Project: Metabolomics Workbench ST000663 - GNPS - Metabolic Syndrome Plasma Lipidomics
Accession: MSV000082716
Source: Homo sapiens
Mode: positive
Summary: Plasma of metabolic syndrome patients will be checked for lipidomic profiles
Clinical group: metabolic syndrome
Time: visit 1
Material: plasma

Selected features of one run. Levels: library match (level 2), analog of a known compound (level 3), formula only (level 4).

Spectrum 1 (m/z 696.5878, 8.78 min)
[293.2108, 10](C18H29O3+) [311.2215, 8](C18H31O4+) [369.3503, 100](C27H45+) [679.5623, 9](C45H75O4+ (loss of NH3)) [696.5854, 10](C45H78NO4+ (precursor))
Interpretation: Ion C45H78NO4+, likely [M+NH4]+ of C45H74O4; structure open. Estimated probability 0.99.

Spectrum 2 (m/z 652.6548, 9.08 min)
[266.2839, 5](C18H36N+) [284.2931, 11](C18H38NO+) [368.3852, 9] [634.6440, 100](C42H84NO2+ (loss of H2O)) [652.6539, 94](C42H86NO3+ (precursor))
Interpretation: Lipid Cer 42:0;O2 (C42H85NO3, [M+H]+), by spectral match.

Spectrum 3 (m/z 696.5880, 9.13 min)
[293.2091, 10](C18H29O3+) [311.2216, 8](C18H31O4+) [325.3094, 4](C21H41O2+) [369.3503, 100](C27H45+) [619.5057, 4](C42H67O3+ (loss of C3H11NO)) [679.5594, 8] [696.5872, 37](C45H78NO4+ (precursor))
Interpretation: Ion C45H78NO4+, likely [M+NH4]+ of C45H74O4; structure open. Class: Steroids and steroid derivatives. Estimated probability 0.97.

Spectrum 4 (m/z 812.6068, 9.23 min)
[184.0735, 14](C5H15NO4P+) [185.0774, 2] [422.3181, 1] [466.3991, 2](C25H57NO4P+) [515.3932, 1] [515.4150, 1] [517.4219, 9](C33H57O4+) [541.4172, 3] [569.4596, 2] [572.4677, 1](C36H62NO4+) [595.4629, 6] [597.4880, 5] [627.5248, 3](C40H69NO4+•) [794.5394, 1] [795.6194, 2] [795.6476, 1] [812.6105, 100](C46H87NO8P+ (precursor))
Interpretation: Lipid: PC 38:3 (C46H86NO8P, [M+H]+).

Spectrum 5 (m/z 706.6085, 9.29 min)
[303.2316, 4](C20H31O2+) [367.3340, 11](C27H43+) [369.3494, 100](C27H45+) [671.5710, 23](C47H75O2+ (loss of H2O + NH3)) [706.6085, 9](C47H80NO3+ (precursor))
Interpretation: Lipid CE 20:4;O (C47H76O3, [M+NH4]+); chains and positions are not fixed. Estimated probability 0.99.
